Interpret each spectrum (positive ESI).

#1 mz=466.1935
{420.1042, 3}
{382.1980, 8}
{325.1133, 10}
{287.1140, 5} "C13H19O7+"
{251.0915, 3}
{194.0817, 5} "C10H12NO3+"
{176.0713, 5} "C10H10NO2+"
{163.0608, 31} "C6H11O5+"
{145.0502, 11} "C6H9O4+"
{137.0602, 7} "C8H9O2+"
{127.0394, 8} "C6H7O3+"
{124.0758, 3}
{123.0446, 6} "C7H7O2+"
{108.0534, 7}
{107.0498, 100} "C7H7O+"
{86.0971, 5}
{85.0291, 20} "C4H5O2+"
{70.0660, 6}
The ion is C19H32NO12+. Class: Organooxygen compounds. Estimated probability 1.00. RT = 165 s

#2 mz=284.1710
{267.1414, 9}
{266.1380, 8}
{195.1498, 8}
{163.0605, 10}
{145.0500, 39} "C6H9O4+"
{127.0396, 25} "C6H7O3+"
{121.0654, 11} "C8H9O+"
{109.0289, 10} "C6H5O2+"
{99.0448, 4} "C5H7O2+"
{97.0292, 19} "C5H5O2+"
{87.0812, 39} "C5H11O+"
{86.0325, 5}
{85.0292, 100} "C4H5O2+"
{81.0342, 5} "C5H5O+"
{70.0660, 8}
{69.0707, 36} "C5H9+"
{69.0344, 12} "C4H5O+"
{61.0292, 5} "C2H5O2+"
Likely formula C11H22O7 ([M+NH4]+, ion C11H26NO7+). Class: Fatty Acyls. Estimated probability 0.97. RT = 152 s

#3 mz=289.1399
{271.1296, 10} "C12H19N2O5+"
{189.1241, 4} "C8H17N2O3+"
{187.1441, 2}
{186.1682, 2}
{127.0955, 10}
{126.0919, 100} "C7H12NO+"
{126.0556, 5} "C6H8NO2+"
{123.0448, 2}
{107.0500, 3}
{101.0240, 4} "C4H5O3+"
{87.1005, 3}
{86.0972, 6} "C5H12N+"
{85.0849, 4}
{84.0816, 71} "C5H10N+"
{72.0817, 2}
Likely formula C12H20N2O6 ([M+H]+, ion C12H21N2O6+). Class: Carboxylic acids and derivatives. Estimated probability 1.00. RT = 157 s.
Structure candidates for C12H20N2O6 [M+H]+, most likely first: 0.15 6-acetamido-2-(3-carboxypropanoylamino)hexanoic acid, CC(=O)NCCCCC(NC(=O)CCC(=O)O)C(=O)O (in silico); 0.05 CC(=O)NC(CCCCNC(=O)CCC(=O)O)C(=O)O (in silico); 0.80 other

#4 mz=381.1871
{363.1793, 30}
{345.1665, 43} "C15H25N2O7+"
{298.1495, 23}
{297.1453, 100} "C14H21N2O5+"
{219.1344, 17} "C9H19N2O4+"
{210.1128, 11}
{201.1240, 15} "C9H17N2O3+"
{173.1291, 14} "C8H17N2O2+"
{154.0867, 11} "C8H12NO2+"
{138.0552, 15} "C7H8NO2+"
{132.1024, 18} "C6H14NO2+"
{107.0497, 17} "C7H7O+"
{97.0290, 12} "C5H5O2+"
{86.0972, 41} "C5H12N+"
{84.0450, 13} "C4H6NO+"
{81.0342, 14} "C5H5O+"
{70.0660, 26} "C4H8N+"
{60.0452, 15} "C2H6NO+"
Likely formula C15H28N2O9 ([M+H]+, ion C15H29N2O9+). Estimated probability 0.71. RT = 159 s

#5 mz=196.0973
{196.0968, 23} "precursor"
{179.0894, 7}
{178.0867, 46} "C10H12NO2+"
{165.0551, 8} "C9H9O3+"
{155.0343, 27}
{154.0867, 5} "C8H12NO2+"
{151.0763, 5} "C9H11O2+"
{150.0919, 22} "C9H12NO+"
{147.0637, 14}
{147.0448, 11} "C9H7O2+"
{146.0605, 100} "C9H8NO+"
{137.0603, 15} "C8H9O2+"
{136.0762, 5} "C8H10NO+"
{124.0399, 9} "C6H6NO2+"
{118.0658, 10} "C8H8N+"
{109.0655, 8} "C7H9O+"
{109.0291, 6} "C6H5O2+"
{91.0549, 6} "C7H7+"
Likely formula C10H13NO3 ([M+H]+, ion C10H14NO3+). Estimated probability 0.98. RT = 150 s

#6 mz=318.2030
{302.1502, 7}
{301.1187, 4}
{300.1923, 5}
{229.1192, 6} "C10H17N2O4+"
{219.1351, 5} "C9H19N2O4+"
{214.1632, 7}
{213.1604, 35} "C11H21N2O2+"
{185.1655, 36} "C10H21N2O+"
{156.1024, 13} "C8H14NO2+"
{138.0553, 4} "C7H8NO2+"
{107.0497, 6} "C7H7O+"
{97.0291, 4} "C5H5O2+"
{87.1006, 9}
{86.0972, 100} "C5H12N+"
{84.0450, 5} "C4H6NO+"
{73.0848, 5}
{72.0816, 62} "C4H10N+"
{70.0659, 10} "C4H8N+"
Likely formula C14H27N3O5 ([M+H]+, ion C14H28N3O5+). Class: Polypeptides. Estimated probability 0.96. RT = 165 s.
Structure candidates for C14H27N3O5 [M+H]+, most likely first: 0.13 Val-Ile-Ser, CCC(C)C(NC(=O)C(N)C(C)C)C(=O)NC(CO)C(=O)O; 0.06 Val-Leu-Ser, CC(C)CC(NC(=O)C(N)C(C)C)C(=O)NC(CO)C(=O)O; 0.06 Ile-Val-Ser, CCC(C)C(N)C(=O)NC(C(=O)NC(CO)C(=O)O)C(C)C; 0.03 Leu-Val-Ser, CC(C)CC(N)C(=O)NC(C(=O)NC(CO)C(=O)O)C(C)C; 0.72 other

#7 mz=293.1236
{276.1464, 8}
{149.0238, 9} "C8H5O3+"
{145.0500, 19} "C6H9O4+"
{132.0741, 9}
{131.0708, 100} "C6H11O3+"
{127.0395, 18} "C6H7O3+"
{121.0654, 5} "C8H9O+"
{113.0603, 35} "C6H9O2+"
{107.0499, 10} "C7H7O+"
{97.0292, 19} "C5H5O2+"
{95.0499, 16} "C6H7O+"
{85.0653, 7} "C5H9O+"
{85.0292, 69} "C4H5O2+"
{81.0343, 10} "C5H5O+"
{69.0344, 11} "C4H5O+"
{67.0552, 8} "C5H7+"
{61.0294, 6} "C2H5O2+"
{57.0708, 8} "C4H9+"
Likely formula C12H20O8 ([M+H]+, ion C12H21O8+). Estimated probability 0.96. RT = 153 s.
Structure candidates for C12H20O8 [M+H]+, most likely first: 0.20 CC1(C)COC(=O)C1OC1OC(CO)C(O)C(O)C1O; 0.80 other

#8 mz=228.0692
{159.0770, 8}
{127.0396, 2}
{122.0276, 30} "C3H8NO2S+"
{115.0871, 4}
{114.0557, 3}
{113.0715, 7}
{108.0531, 11}
{107.0498, 100} "C7H7O+"
{105.0013, 3}
{81.0343, 2}
{76.0223, 4} "C2H6NS+"
{71.0501, 3}
{70.0660, 8} "C4H8N+"
The ion is C10H14NO3S+. Class: Carboxylic acids and derivatives. Estimated probability 1.00. RT = 157 s

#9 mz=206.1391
{206.1393, 55} "precursor"
{189.1323, 4}
{188.1288, 24} "C9H18NO3+"
{170.1181, 13} "C9H16NO2+"
{103.0761, 6} "C5H11O2+ from *C(O)C(C)(C)CO"
{102.0557, 21} "C4H8NO2+ from *C(=O)NCCCO"
{95.0499, 6} "C6H7O+"
{86.0609, 3} "C4H8NO+"
{85.0656, 7} "C5H9O+"
{84.0454, 5} "C4H6NO+"
{81.0343, 6}
{77.0799, 5}
{76.0765, 100} "C3H10NO+"
{74.0245, 14} "C2H4NO2+"
{69.0708, 4} "C5H9+"
{59.0501, 3} "C3H7O+"
{58.0661, 15} "C3H8N+"
{57.0708, 3} "C4H9+"
Putatively Dexpanthenol (C9H19NO4, [M+H]+): C(=O)(NCCCO)C(O)C(C)(C)CO A positional isomer or stereoisomer could give the same spectrum. Compound class: Lipids and lipid-like molecules / Fatty Acyls. RT = 160 s

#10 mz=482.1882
{325.1134, 13}
{163.0604, 11} "C6H11O5+"
{145.0500, 46} "C6H9O4+"
{142.0586, 10}
{141.0550, 100} "C7H9O3+"
{127.0395, 25} "C6H7O3+"
{124.0481, 5}
{123.0446, 55} "C7H7O2+"
{109.0292, 6} "C6H5O2+"
{107.0496, 5} "C7H7O+"
{97.0291, 23} "C5H5O2+"
{91.0396, 5}
{86.0324, 4}
{85.0292, 89} "C4H5O2+"
{81.0341, 5} "C5H5O+"
{73.0292, 5} "C3H5O2+"
{69.0343, 11} "C4H5O+"
{61.0293, 6} "C2H5O2+"
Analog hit: Orcinol gentiobioside | Cc1cc(O)cc(OC2OC(COC3OC(CO)C(O)C(O)C3O)C(O)C(O)C2O)c1 | [M+NH4]+ | delta +15.9949 | +O. 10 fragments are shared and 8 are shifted. That gives C19H28O13 ([M+NH4]+). Likely change: an extra oxygen (hydroxylated or oxidized form). The scaffold is a hypothesis. RT = 152 s

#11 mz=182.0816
{182.0818, 100} "precursor"
{164.0710, 18} "C9H10NO2+"
{155.0902, 12}
{154.0867, 88} "C8H12NO2+"
{152.0709, 4} "C8H10NO2+"
{137.0795, 4}
{137.0599, 5} "C8H9O2+"
{136.0761, 33} "C8H10NO+"
{124.0763, 26} "C7H10NO+"
{122.0608, 9} "C7H8NO+"
{110.0608, 20} "C6H8NO+"
{109.0654, 8} "C7H9O+"
{108.0813, 9} "C7H10N+"
{96.0814, 14} "C6H10N+"
{93.0706, 6} "C7H9+"
{91.0549, 4} "C7H7+"
{81.0707, 5} "C6H9+"
{70.0658, 4} "C4H8N+"
The ion is C9H12NO3+. Estimated probability 0.99. RT = 160 s

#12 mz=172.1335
{172.1340, 35} "precursor"
{154.1230, 25} "C9H16NO+"
{154.0868, 14}
{145.1340, 29}
{131.1184, 42}
{130.1233, 16} "C7H16NO+"
{128.1076, 21} "C7H14NO+"
{126.0556, 15}
{117.1028, 22}
{114.0920, 23} "C6H12NO+"
{113.0968, 75} "C7H13O+"
{112.1128, 34} "C7H14N+"
{109.1019, 20} "C8H13+"
{100.0764, 100} "C5H10NO+"
{99.0924, 23}
{95.0863, 24} "C7H11+"
{86.0972, 40} "C5H12N+"
{69.0708, 25} "C5H9+"
The ion is C9H18NO2+. Estimated probability 0.98. RT = 160 s

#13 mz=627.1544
{627.1549, 100} "precursor"
{325.1132, 14}
{256.9687, 2}
{163.0604, 11} "C6H11O5+"
{145.0502, 7} "C6H9O4+"
{129.1025, 2}
{127.0394, 4} "C6H7O3+"
{110.0717, 2}
{107.0498, 38} "C7H7O+"
{97.0291, 3} "C5H5O2+"
{85.0292, 16} "C4H5O2+"
{70.0660, 2}
{69.0343, 3} "C4H5O+"
{63.9234, 1}
{60.9253, 2}
{59.9016, 1}
Likely formula C22H36O18 ([M+K]+, ion C22H36KO18+). Class: Organooxygen compounds. Another ion of the same compound would help confirm this. Estimated probability 0.92. RT = 162 s

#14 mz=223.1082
{223.1083, 100} "precursor"
{206.0830, 19} "C11H12NO3+"
{178.0868, 65} "C10H12NO2+"
{165.0552, 14} "C9H9O3+"
{162.1113, 15}
{162.0918, 17} "C10H12NO+"
{161.1078, 97} "C10H13N2+"
{160.0758, 10} "C10H10NO+"
{150.0918, 11} "C9H12NO+"
{144.0812, 45} "C10H10N+"
{139.0507, 89} "C6H7N2O2+"
{134.0969, 51} "C9H12N+"
{132.0814, 41} "C9H10N+"
{121.0653, 22} "C8H9O+"
{121.0404, 16} "C6H5N2O+"
{120.0813, 13} "C8H10N+"
{93.0707, 20} "C7H9+"
{70.0660, 28} "C4H8N+"
The ion is C11H15N2O3+. Estimated probability 0.98. RT = 154 s

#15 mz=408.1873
{372.1778, 5}
{354.1658, 5}
{324.1565, 8}
{229.1063, 7}
{211.0971, 27} "C11H15O4+"
{168.0743, 11}
{167.0708, 100} "C9H11O3+"
{166.0866, 5} "C9H12NO2+"
{144.0655, 4}
{137.0602, 6} "C8H9O2+"
{127.0397, 6} "C6H7O3+"
{126.0557, 5}
{109.0293, 5} "C6H5O2+"
{97.0291, 5} "C5H5O2+"
{96.0451, 8}
{86.0972, 5}
{85.0292, 5} "C4H5O2+"
{70.0659, 7}
Likely formula C17H26O10 ([M+NH4]+, ion C17H30NO10+). Estimated probability 0.97. RT = 164 s

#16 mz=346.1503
{346.1492, 12} "precursor"
{328.1363, 5}
{281.1498, 5}
{241.0902, 3}
{240.0873, 25} "C11H14NO5+"
{196.0970, 5} "C10H14NO3+"
{184.0976, 5} "C9H14NO3+"
{154.0866, 5} "C8H12NO2+"
{152.0710, 5} "C8H10NO2+"
{150.0780, 9}
{138.0552, 2}
{116.0708, 2}
{108.0529, 10}
{107.0498, 100} "C7H7O+"
{84.0814, 5} "C5H10N+"
{81.0340, 2}
{72.0818, 2}
{70.0658, 6} "C4H8N+"
The ion is C15H24NO8+. Estimated probability 0.98. RT = 154 s

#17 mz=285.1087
{285.1100, 19} "precursor"
{267.1363, 10}
{251.0747, 16}
{250.0717, 82} "C12H12NO5+"
{232.0611, 33} "C12H10NO4+"
{225.0876, 56} "C10H13N2O4+"
{222.0769, 35} "C11H12NO4+"
{209.0646, 13}
{208.0611, 100} "C10H10NO4+"
{207.0769, 18} "C10H11N2O3+"
{182.0819, 29} "C9H12NO3+"
{180.0661, 64} "C9H10NO3+"
{161.0712, 10} "C9H9N2O+"
{152.0711, 13} "C8H10NO2+"
{136.0763, 23} "C8H10NO+"
{107.0498, 37} "C7H7O+"
{84.0815, 14} "C5H10N+"
{70.0660, 10} "C4H8N+"
The ion is C12H17N2O6+. Estimated probability 0.99. RT = 161 s

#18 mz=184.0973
{184.0975, 77} "precursor"
{167.0816, 18}
{166.0866, 15} "C9H12NO2+"
{149.0714, 23}
{142.0867, 7} "C7H12NO2+"
{141.0550, 40} "C7H9O3+"
{137.0712, 7}
{125.0797, 6}
{124.0763, 62} "C7H10NO+"
{123.0446, 100} "C7H7O2+"
{121.0764, 13}
{111.0448, 6} "C6H7O2+"
{107.0610, 9}
{98.0609, 8} "C5H8NO+"
{95.0499, 20} "C6H7O+"
{83.0500, 7} "C5H7O+"
{81.0344, 4} "C5H5O+"
{67.0551, 9} "C5H7+"
The ion is C9H14NO3+. Estimated probability 1.00. RT = 160 s

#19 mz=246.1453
{229.1183, 27}
{204.0868, 10}
{159.0769, 41} "C6H11N2O3+"
{140.0822, 78} "C6H10N3O+"
{127.0395, 30} "C6H7O3+"
{115.0872, 12} "C5H11N2O+"
{114.0555, 19} "C5H8NO2+"
{113.0715, 28} "C5H9N2O+"
{112.0763, 16} "C6H10NO+"
{109.0291, 22} "C6H5O2+"
{107.0498, 100} "C7H7O+"
{97.0291, 14} "C5H5O2+"
{85.0292, 23} "C4H5O2+"
{84.0815, 13} "C5H10N+"
{81.0343, 21} "C5H5O+"
{72.0816, 22} "C4H10N+"
{72.0452, 16} "C3H6NO+"
{70.0660, 31} "C4H8N+"
Likely formula C10H19N3O4 ([M+H]+, ion C10H20N3O4+). Class: Carboxylic acids and derivatives. Estimated probability 0.77. RT = 157 s

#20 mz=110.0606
{110.0607, 100} "precursor"
{94.0296, 1} "C5H4NO+"
{93.0455, 2}
{92.0504, 2} "C6H6N+"
{83.0611, 3}
{83.0500, 10} "C5H7O+"
{82.0659, 9} "C5H8N+"
{82.0533, 2}
{82.0377, 1}
{80.0503, 1} "C5H6N+"
{69.0344, 2} "C4H5O+"
{68.0503, 4} "C4H6N+"
{67.0552, 1} "C5H7+"
{67.0426, 1}
{65.0395, 2} "C5H5+"
{55.0552, 4} "C4H7+"
{55.0188, 1} "C3H3O+"
The ion is C6H8NO+. Estimated probability 0.95. RT = 154 s

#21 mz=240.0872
{240.0872, 34} "precursor"
{223.1092, 23}
{222.0768, 22} "C11H12NO4+"
{204.0662, 51} "C11H10NO3+"
{192.0660, 32} "C10H10NO3+"
{176.0712, 94} "C10H10NO2+"
{164.0711, 53} "C9H10NO2+"
{161.1078, 77}
{148.0762, 52} "C9H10NO+"
{144.0812, 28} "C10H10N+"
{134.0970, 33} "C9H12N+"
{134.0606, 35} "C8H8NO+"
{120.0814, 24} "C8H10N+"
{97.0292, 42} "C5H5O2+"
{96.0451, 57} "C5H6NO+"
{81.0342, 23} "C5H5O+"
{80.0503, 100} "C5H6N+"
{68.0504, 25} "C4H6N+"
The ion is C11H14NO5+. Estimated probability 1.00. RT = 154 s

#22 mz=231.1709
{231.1710, 44} "precursor"
{214.1442, 8} "C11H20NO3+"
{186.0227, 23}
{172.0978, 14} "C8H14NO3+"
{168.1391, 9} "C10H18NO+"
{147.1133, 27} "C6H15N2O2+"
{140.0169, 8}
{137.0602, 32}
{130.0869, 44} "C6H12NO2+"
{129.1028, 54} "C6H13N2O+"
{126.0919, 18} "C7H12NO+"
{123.0448, 16} "C7H7O2+"
{110.0607, 18} "C6H8NO+"
{96.0452, 17} "C5H6NO+"
{86.0609, 12} "C4H8NO+"
{85.0656, 15} "C5H9O+"
{84.0816, 100} "C5H10N+"
{57.0708, 19} "C4H9+"
Likely formula C11H22N2O3 ([M+H]+, ion C11H23N2O3+). Class: Carboxylic acids and derivatives. Estimated probability 0.96. RT = 157 s.
Structure candidates for C11H22N2O3 [M+H]+, most likely first: 0.26 6-amino-2-(3-methylbutanoylamino)hexanoic acid, CC(C)CC(=O)NC(CCCCN)C(=O)O; 0.05 Lys-C5:0, CCCCC(=O)NC(CCCCN)C(=O)O (in silico); 0.69 other

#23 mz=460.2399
{460.2401, 100} "precursor"
{325.1141, 22}
{253.1286, 16} "C10H21O7+"
{164.0640, 7}
{163.0605, 91} "C6H11O5+"
{154.0868, 4} "C8H12NO2+"
{145.0500, 29} "C6H9O4+"
{129.1028, 12}
{127.0396, 22} "C6H7O3+"
{109.0289, 2}
{99.0449, 2}
{97.0290, 6} "C5H5O2+"
{91.0396, 5} "C3H7O3+"
{86.0972, 16}
{85.0292, 51} "C4H5O2+"
{84.0815, 9}
{70.0660, 2}
{69.0343, 8} "C4H5O+"
Likely formula C18H34O12 ([M+NH4]+, ion C18H38NO12+). Estimated probability 0.93. RT = 152 s

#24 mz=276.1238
{276.1235, 24} "precursor"
{259.1085, 6}
{258.1340, 12}
{217.0976, 15}
{171.0844, 9}
{170.0817, 100} "C8H12NO3+"
{168.0656, 7} "C8H10NO3+"
{152.0710, 22} "C8H10NO2+"
{144.0658, 8} "C6H10NO3+"
{138.0554, 27} "C7H8NO2+"
{134.0603, 7} "C8H8NO+"
{126.0557, 10} "C6H8NO2+"
{108.0531, 6}
{107.0498, 98} "C7H7O+"
{100.0764, 9} "C5H10NO+"
{98.0607, 7} "C5H8NO+"
{84.0449, 8} "C4H6NO+"
{70.0660, 20} "C4H8N+"
The ion is C15H18NO4+. Estimated probability 0.91. RT = 158 s

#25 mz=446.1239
{429.1175, 14}
{428.1122, 59}
{353.0825, 12} "C15H17N2O6S+"
{299.0707, 44} "C12H15N2O5S+"
{282.0438, 13} "C12H12NO5S+"
{281.0600, 100} "C12H13N2O4S+"
{197.1287, 11} "C10H17N2O2+"
{196.0432, 89} "C9H10NO2S+"
{189.0014, 13}
{178.0325, 51} "C9H8NOS+"
{155.0166, 13} "C7H7O2S+"
{154.0866, 27} "C8H12NO2+"
{131.0820, 12} "C5H11N2O2+"
{130.0868, 13} "C6H12NO2+"
{107.0497, 21} "C7H7O+"
{84.0816, 19} "C5H10N+"
{84.0453, 24} "C4H6NO+"
{72.0817, 40} "C4H10N+"
Likely formula C17H23N3O9S ([M+H]+, ion C17H24N3O9S+). Class: Carboxylic acids and derivatives. Estimated probability 0.94. RT = 158 s

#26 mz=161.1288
{161.1289, 12} "precursor"
{144.0661, 6}
{143.1185, 9} "C7H15N2O+"
{116.0711, 3}
{101.0716, 4} "C4H9N2O+"
{98.0609, 5} "C5H8NO+"
{86.0244, 2}
{85.0291, 2}
{73.0486, 4}
{72.0817, 18} "C4H10N+"
{72.0453, 100} "C3H6NO+"
{60.0453, 3}
The ion is C7H17N2O2+. Class: Organic carbonic acids and derivatives. Estimated probability 1.00. RT = 160 s

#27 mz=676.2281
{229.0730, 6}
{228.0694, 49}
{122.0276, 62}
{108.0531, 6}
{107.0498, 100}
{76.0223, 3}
No annotation. RT = 159 s

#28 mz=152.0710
{152.0709, 76} "precursor"
{135.0919, 14}
{134.0606, 17} "C8H8NO+"
{125.0712, 28}
{125.0601, 33} "C7H9O2+"
{124.0763, 17} "C7H10NO+"
{111.0639, 12}
{111.0448, 19} "C6H7O2+"
{110.0607, 100} "C6H8NO+"
{108.0451, 29} "C6H6NO+"
{107.0862, 11}
{107.0608, 11}
{107.0499, 32} "C7H7O+"
{96.0816, 11} "C6H10N+"
{95.0499, 11} "C6H7O+"
{83.0500, 55} "C5H7O+"
{82.0659, 44} "C5H8N+"
{79.0550, 20} "C6H7+"
The ion is C8H10NO2+. Estimated probability 1.00. RT = 161 s

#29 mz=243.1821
{243.1823, 100} "precursor"
{198.1608, 12} "C10H20N3O+"
{180.0661, 4}
{175.1195, 17} "C6H15N4O2+"
{158.0929, 15} "C6H12N3O2+"
{138.0553, 4}
{133.0977, 6} "C5H13N2O2+"
{130.0979, 11} "C5H12N3O+"
{128.1187, 8} "C6H14N3+"
{121.0654, 70} "C8H9O+"
{116.0712, 38} "C5H10NO2+"
{115.0873, 5} "C5H11N2O+"
{112.0876, 5} "C5H10N3+"
{93.0707, 4} "C7H9+"
{72.0816, 6} "C4H10N+"
{70.0660, 51} "C4H8N+"
{69.0707, 25} "C5H9+"
{60.0566, 27}
Likely formula C11H22N4O2 ([M+H]+, ion C11H23N4O2+). Class: Carboxylic acids and derivatives. Estimated probability 0.94. RT = 152 s.
Structure candidates for C11H22N4O2 [M+H]+, most likely first: 0.50 CC(C)=CCN=C(N)NCCCC(N)C(=O)O; 0.03 CC(C)=CCN(CCCC(N)C(=O)O)C(=N)N (in silico); 0.47 other

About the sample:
Source: Cyrtopodium glutiniferum
MS platform: Q Exactive Plus
Preparation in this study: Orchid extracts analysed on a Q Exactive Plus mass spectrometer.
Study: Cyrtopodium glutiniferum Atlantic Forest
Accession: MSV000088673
